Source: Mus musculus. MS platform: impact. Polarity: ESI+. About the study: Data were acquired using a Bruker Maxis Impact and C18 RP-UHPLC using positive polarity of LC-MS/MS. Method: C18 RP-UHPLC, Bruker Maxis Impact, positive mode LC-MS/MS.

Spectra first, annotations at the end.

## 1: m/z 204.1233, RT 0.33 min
204.1241 44 C9H18NO4+ (precursor)
144.1023 114 C7H14NO2+ loss of C2H4O2
129.1023 72
129.0788 69
85.0287 999 C4H5O2+
84.0808 162 C5H10N+
## 2: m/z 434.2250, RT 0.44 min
288.1548 45 C12H22N3O5+
235.1122 56
234.1091 433
217.0820 262 C8H13N2O5+
216.0982 84 C8H14N3O4+
201.1237 167 C9H17N2O3+
199.0718 122 C8H11N2O4+
174.1317 96
173.1287 999 C8H17N2O2+
170.0447 100
147.0762 577 C5H11N2O3+
136.0754 211 C8H10NO+
130.0498 438 C5H8NO3+
128.1070 52 C7H14NO+
105.0650 44 C3H9N2O2+
86.0966 147 C5H12N+
## 3: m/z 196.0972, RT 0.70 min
138.0638 54
137.0604 795 C8H9O2+ loss of C2H5NO
136.0757 999 C8H10NO+ tyrosine immonium
121.0284 106 C7H5O2+ loss of C3H9NO
119.0491 578 C8H7O+ loss of C2H7NO2
118.0644 80 C8H8N+ loss of C2H6O3
109.0655 41 C7H9O+ from *Cc1ccc(O)cc1
107.0498 156 C7H7O+ hydroxybenzyl
92.0573 54
91.0545 783 C7H7+ benzyl/tropylium
## 4: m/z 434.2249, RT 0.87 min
370.1588 67 C16H24N3O7+ loss of CH8N2O
330.1742 63 C13H24N5O5+
329.1807 165 C14H25N4O5+
312.1542 65 C14H22N3O5+
303.1291 124 C11H19N4O6+
286.1048 72
285.1177 70 C11H17N4O5+
268.0941 113
266.1496 68 C13H20N3O3+
219.1337 265 C9H19N2O4+
217.1017 117
216.0973 818 C8H14N3O4+
201.1238 132 C9H17N2O3+
199.0716 278 C8H11N2O4+
198.0885 93
188.1028 168 C7H14N3O3+
182.0444 76
181.0616 423 C8H9N2O3+
173.1294 147 C8H17N2O2+
171.0764 233 C7H11N2O3+
164.0341 240 C8H6NO3+
154.0493 126 C7H8NO3+
132.1014 329 C6H14NO2+
126.0551 219 C6H8NO2+
105.0660 999 C3H9N2O2+
86.0960 101 C5H12N+
84.0442 86 C4H6NO+
60.0459 82 C2H6NO+
## 5: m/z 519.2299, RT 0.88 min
354.1665 77 C16H24N3O6+
277.1032 102
260.0953 100
259.0928 537
243.1335 256 C11H19N2O4+
241.0838 286 C15H13O3+
225.1244 103
216.1389 76 C14H18NO+
215.1396 999 C10H19N2O3+
213.0847 64 C9H13N2O4+
197.1289 375 C10H17N2O2+
195.0782 54
148.0605 221 C5H10NO4+
130.0495 146 C5H8NO3+
102.0554 256 C4H8NO2+
86.0957 103 C5H12N+
84.0453 78 C4H6NO+
## 6: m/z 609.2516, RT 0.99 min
423.1894 74
350.1359 54
261.1265 118
260.1243 999
187.0720 71
185.0924 135 C8H13N2O3+
163.0715 52
159.0769 52 C6H11N2O3+
157.0968 64 C7H13N2O2+
137.0786 58
136.0753 630 C8H10NO+
70.0658 43 C4H8N+
## 7: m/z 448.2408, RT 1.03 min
370.1627 91 C16H24N3O7+ loss of C2H10N2O
329.1822 129 C14H25N4O5+
317.1465 105
312.1564 65 C14H22N3O5+
282.1088 52
266.1508 51 C13H20N3O3+
231.1168 67
230.1140 605 C9H16N3O4+
219.1344 158 C9H19N2O4+
213.0875 69 C9H13N2O4+
212.1028 68 C9H14N3O3+
211.0716 71 C9H11N2O4+
202.1192 155
201.1244 57
198.0876 67 C8H12N3O3+
195.0766 340 C9H11N2O3+
185.0929 50 C8H13N2O3+
178.0500 134 C9H8NO3+
173.1280 65 C8H17N2O2+
171.0769 86 C7H11N2O3+
150.0546 52 C8H8NO2+
140.0709 138 C7H10NO2+
132.1021 213 C6H14NO2+
119.0815 999 C4H11N2O2+
101.0709 98 C4H9N2O+
86.0967 59 C5H12N+
84.0445 76 C4H6NO+
74.0606 180 C3H8NO+
## 8: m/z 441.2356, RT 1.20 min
354.1672 47
327.1734 62
326.1690 246 C15H24N3O5+
245.1131 58 C10H17N2O5+
240.1394 47 C16H18NO+
229.1193 112
227.1032 639 C10H15N2O4+
201.1222 71 C9H17N2O3+
198.1317 58
197.1296 380
181.0974 54 C9H13N2O2+
170.1371 108
169.1341 999 C9H17N2O+
136.0754 49 C8H10NO+
129.1041 62
117.0746 58
116.0715 272 C5H10NO2+
70.0654 62 C4H8N+
## 9: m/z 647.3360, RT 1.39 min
647.3373 246 C26H47N8O11+ (precursor)
629.3224 107 C26H45N8O10+ loss of H2O
612.2972 117 C26H42N7O10+ loss of H2O + NH3
516.2426 155
448.2425 314
431.2141 141
430.2268 147
429.2091 168
411.2007 153
370.1637 96
347.1937 189
329.1820 240
318.1773 101
317.1458 246
301.1512 318
300.1646 111
299.1344 104
283.1411 328
230.1146 784
219.1369 99
216.0997 95
212.1044 165
201.1080 102
200.1037 999
195.0775 128 C9H11N2O3+
183.0757 237 C8H11N2O3+
132.1030 129 C6H14NO2+
119.0804 142 C4H11N2O2+
## 10: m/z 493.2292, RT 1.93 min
493.2333 138 C23H33N4O8+ (precursor)
475.2181 106 C23H31N4O7+ loss of H2O
396.1835 72
378.1691 200
346.1793 95
259.0899 100
250.1149 119
249.1101 595
245.1301 370
231.0990 117
222.1317 65
221.1277 276 C12H17N2O2+
218.1351 212
217.1342 999 C13H17N2O+
203.1000 55 C8H15N2O4+
176.1051 151
148.0602 185 C5H10NO4+
136.0749 52 C8H10NO+
130.0464 76
120.0808 367
70.0662 112 C4H8N+
## 11: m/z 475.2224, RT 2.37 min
475.2229 81 C20H35N4O7S+ (precursor)
326.1713 151
249.1271 112
229.1174 75 C10H17N2O4+
228.1060 130
227.1027 999
201.1235 270 C9H17N2O3+
200.1113 124
199.1080 998 C9H15N2O3+
183.1129 98 C9H15N2O2+
150.0581 207 C5H12NO2S+
70.0656 151 C4H8N+
## 12: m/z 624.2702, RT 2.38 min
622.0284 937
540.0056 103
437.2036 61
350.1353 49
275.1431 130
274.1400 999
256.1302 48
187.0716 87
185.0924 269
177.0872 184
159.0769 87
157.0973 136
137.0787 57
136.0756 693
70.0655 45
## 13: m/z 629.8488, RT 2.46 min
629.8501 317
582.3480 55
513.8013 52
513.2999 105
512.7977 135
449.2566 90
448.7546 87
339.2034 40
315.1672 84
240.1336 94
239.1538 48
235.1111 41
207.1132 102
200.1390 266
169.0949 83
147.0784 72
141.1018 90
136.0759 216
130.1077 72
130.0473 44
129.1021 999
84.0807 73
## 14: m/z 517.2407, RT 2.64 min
517.2404 508 C24H33N6O7+ (precursor)
420.1871 87 C19H26N5O6+ loss of C5H7NO
333.1549 64
331.1624 66
314.1536 110
313.1508 607
286.1589 95
285.1560 509
277.1373 46
276.1346 254
243.1170 128
242.1135 999 C10H16N3O4+
225.1062 73
224.1033 619 C10H14N3O3+
216.0987 129
206.1005 102
205.0972 714 C11H13N2O2+
196.1081 46 C9H14N3O2+
189.0744 90
188.0707 703 C11H10NO2+
185.0922 350 C8H13N2O3+
171.0761 44 C7H11N2O3+
167.0816 191 C8H11N2O2+
159.0921 232 C10H11N2+
157.0971 434 C7H13N2O2+
146.0610 55
145.0604 223 C5H9N2O3+
70.0657 117 C4H8N+
## 15: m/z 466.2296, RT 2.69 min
296.1235 118 C13H18N3O5+
286.1401 95
285.1562 42
279.0975 200
263.0744 64
262.0710 385 C13H12NO5+
261.0866 53 C13H13N2O4+
251.1038 44
250.1185 92 C12H16N3O3+
237.0868 302 C11H13N2O4+
233.0925 69 C12H13N2O3+
217.0682 47
216.0654 339 C12H10NO3+
191.0812 77 C10H11N2O2+
182.0811 155 C9H12NO3+
171.1126 302 C8H15N2O2+
165.0546 184 C9H9O3+
144.1205 94
143.1177 999 C7H15N2O+
136.0754 274 C8H10NO+
87.0557 88 C3H7N2O+
86.0966 170 C5H12N+
## 16: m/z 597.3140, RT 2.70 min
597.3135 999 C29H41N8O6+ (precursor)
451.2490 59
450.2460 216
434.2219 24
433.2201 90
432.2351 25
416.1946 32
415.2083 31
404.2402 19
322.1867 38
305.1783 25
304.1768 113
294.1446 45
288.1528 47
287.1503 259
286.1508 29
277.1185 69
276.1337 77 C14H18N3O3+
268.1397 19 C11H18N5O3+
245.1281 30
240.1453 20
231.1129 19
185.1036 20 C7H13N4O2+
166.0867 22 C9H12NO2+
165.1019 21 C9H13N2O+
120.0804 100
115.0866 20 C5H11N2O+
101.0709 19 C4H9N2O+
## 17: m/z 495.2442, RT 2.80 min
355.1535 50 C21H23O5+
254.1211 46
253.1191 248
243.1318 267 C11H19N2O4+
240.1365 77 C16H18NO+
226.1566 111
226.1192 46
225.1214 82 C11H17N2O3+
216.1411 129
215.1391 999 C10H19N2O3+
203.1217 56
197.1288 299 C10H17N2O2+
183.0837 57
182.0811 599 C9H12NO3+
170.1175 85 C9H16NO2+
165.0540 112 C9H9O3+
158.0991 65
157.1352 84
141.0669 51 C6H9N2O2+
136.0751 257 C8H10NO+
130.1062 51
129.1015 305
120.0789 60
110.0718 78 C5H8N3+
102.0544 118 C4H8NO2+
86.0963 218 C5H12N+
84.0792 88 C5H10N+
84.0459 55
## 18: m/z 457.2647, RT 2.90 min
457.2654 61 C21H37N4O7+ (precursor)
326.1710 148
231.1685 103 C11H23N2O3+
229.1176 73 C10H17N2O4+
228.1058 105
227.1021 999 C10H15N2O4+
201.1234 287 C9H17N2O3+
200.1104 108
199.1073 930 C9H15N2O3+
183.1123 104 C9H15N2O2+
136.0758 49 C8H10NO+
132.1014 84 C6H14NO2+
129.1019 70
70.0655 133 C4H8N+
## 19: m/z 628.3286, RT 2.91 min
401.2025 84
327.2026 56
303.1378 164
302.1346 999
229.1373 60
228.1343 478 C10H18N3O3+
211.1072 68 C10H15N2O3+
205.0823 61
200.1388 74 C9H18N3O2+
183.1118 58 C9H15N2O2+
155.0805 139 C7H11N2O2+
129.1015 44
86.0957 53 C5H12N+
## 20: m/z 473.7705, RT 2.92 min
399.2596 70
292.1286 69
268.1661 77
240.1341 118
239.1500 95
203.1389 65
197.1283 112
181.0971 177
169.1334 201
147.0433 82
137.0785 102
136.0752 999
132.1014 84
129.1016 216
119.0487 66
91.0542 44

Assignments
1 (204.1233): C9H18NO4, [M]+: Acetylcarnitine or an isomer (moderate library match). CC(=O)OC(CC(=O)O)C[N+](C)(C)C In shorthand, CAR 2:0. Belongs to Lipids and lipid-like molecules / Fatty Acyls.
2 (434.2250): Ion C17H32N5O8+, likely [M+H]+ of C17H31N5O8; structure open. Class: Polypeptides.
Ranked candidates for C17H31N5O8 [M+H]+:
- 8% CCC(C)C(NC(=O)C(N)CO)C(=O)NC(CO)C(=O)NC(CCC(N)=O)C(=O)O (in silico)
- 7% CC(C)CC(NC(=O)C(N)CO)C(=O)NC(CO)C(=O)NC(CCC(N)=O)C(=O)O (in silico)
- 85% none of these
3 (196.0972): [M+H]+, C10H13NO3, COC(=O)C(N)Cc1ccc(O)cc1, Tyrosine methyl ester [level 2]. (Carboxylic acids and derivatives)
4 (434.2249): Ion C17H32N5O8+, likely [M+H]+ of C17H31N5O8; structure open. Class: Polypeptides.
Ranked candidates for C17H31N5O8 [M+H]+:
- 15% CC(C)CC(NC(=O)C(CO)NC(=O)C(CCC(N)=O)NC(=O)C(N)CO)C(=O)O (in silico)
- 85% none of these
5 (519.2299): Ion C21H35N4O11+, likely [M+H]+ of C21H34N4O11; structure open. Class: Polypeptides.
Ranked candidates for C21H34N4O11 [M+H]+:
- 15% CC(C)CC(NC(=O)C(N)CCC(=O)O)C(=O)NC(CCC(=O)O)C(=O)NC(CCC(=O)O)C(=O)O (in silico)
- 85% none of these
6 (609.2516): Ion C26H37N6O11+, likely [M+H]+ of C26H36N6O11; structure open. Class: Polypeptides.
7 (448.2408): Ion C18H34N5O8+, likely [M+H]+ of C18H33N5O8; structure open. (p = 0.99).
Ranked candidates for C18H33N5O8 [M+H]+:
- 15% CC(C)CC(NC(=O)C(CO)NC(=O)C(CCC(N)=O)NC(=O)C(N)C(C)O)C(=O)O (in silico)
- 5% CCC(C)C(NC(=O)C(CO)NC(=O)C(CCC(N)=O)NC(=O)C(N)C(C)O)C(=O)O (in silico)
- 80% none of these
8 (441.2356): Ion C20H33N4O7+, likely [M+H]+ of C20H32N4O7; structure open. Class: Polypeptides.
Ranked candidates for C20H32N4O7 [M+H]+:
- 22% CC(C)C(NC(=O)C1CCCN1)C(=O)NC(CCC(=O)O)C(=O)N1CCCC1C(=O)O (in silico)
- 78% none of these
9 (647.3360): Ion C26H47N8O11+, likely [M+H]+ of C26H46N8O11; structure open. Class: Carboxylic acids and derivatives.
Ranked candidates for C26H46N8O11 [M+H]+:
- 19% CC(C)CC(NC(=O)C(CO)NC(=O)C(CCC(N)=O)NC(=O)C(NC(=O)C(CCC(N)=O)NC(=O)C(C)N)C(C)O)C(=O)O (in silico)
- 81% none of these
10 (493.2292): Ion C23H33N4O8+, likely [M+H]+ of C23H32N4O8; structure open. Class: Polypeptides.
Ranked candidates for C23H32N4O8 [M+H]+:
- 20% CC(O)C(NC(=O)C(Cc1ccccc1)NC(=O)C1CCCN1)C(=O)NC(CCC(=O)O)C(=O)O (in silico)
- 80% none of these
11 (475.2224): Ion C20H35N4O7S+, likely [M+H]+ of C20H34N4O7S; structure open. Class: Polypeptides. (p = 1.00).
Ranked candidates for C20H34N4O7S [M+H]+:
- 23% CSCCC(NC(=O)C(NC(=O)C(CCC(=O)O)NC(=O)C1CCCN1)C(C)C)C(=O)O (in silico)
- 77% none of these
12 (624.2702): Unknown.
13 (629.8488): Unassigned.
14 (517.2407): Ion C24H33N6O7+, likely [M+H]+ of C24H32N6O7; structure open. Class: Polypeptides.
Ranked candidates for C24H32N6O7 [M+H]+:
- 23% CC(NC(=O)CNC(=O)C(CO)NC(=O)C1CCCN1)C(=O)NC(Cc1c[nH]c2ccccc12)C(=O)O (in silico)
- 77% none of these
15 (466.2296): Ion C21H32N5O7+, likely [M+H]+ of C21H31N5O7; structure open. Class: Polypeptides. (p = 0.92).
Ranked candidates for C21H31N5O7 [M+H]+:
- 17% CC(C)CC(NC(=O)CN)C(=O)NC(CC(N)=O)C(=O)NC(Cc1ccc(O)cc1)C(=O)O (in silico)
- 3% CCC(C)C(NC(=O)CN)C(=O)NC(CC(N)=O)C(=O)NC(Cc1ccc(O)cc1)C(=O)O (in silico)
- 80% none of these
16 (597.3140): Ion C29H41N8O6+, likely [M+H]+ of C29H40N8O6; structure open. Class: Polypeptides.
Ranked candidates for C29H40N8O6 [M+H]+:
- 23% N=C(N)NCCCC(NC(=O)C(N)Cc1ccccc1)C(=O)NC(CCC(N)=O)C(=O)NC(Cc1ccccc1)C(=O)O (in silico)
- 77% none of these
17 (495.2442): Ion C23H35N4O8+, likely [M+H]+ of C23H34N4O8; structure open. Class: Polypeptides. (p = 0.95).
Ranked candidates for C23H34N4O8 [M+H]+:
- 16% CC(C)CC(NC(=O)C(N)CCC(=O)O)C(=O)NC(C)C(=O)NC(Cc1ccc(O)cc1)C(=O)O (in silico)
- 3% CCC(C)C(NC(=O)C(N)CCC(=O)O)C(=O)NC(C)C(=O)NC(Cc1ccc(O)cc1)C(=O)O (in silico)
- 81% none of these
18 (457.2647): Ion C21H37N4O7+, likely [M+H]+ of C21H36N4O7; structure open.
19 (628.3286): Ion C27H46N7O10+, likely [M+H]+ of C27H45N7O10; structure open. (p = 0.99)
20 (473.7705): No confident match or formula.
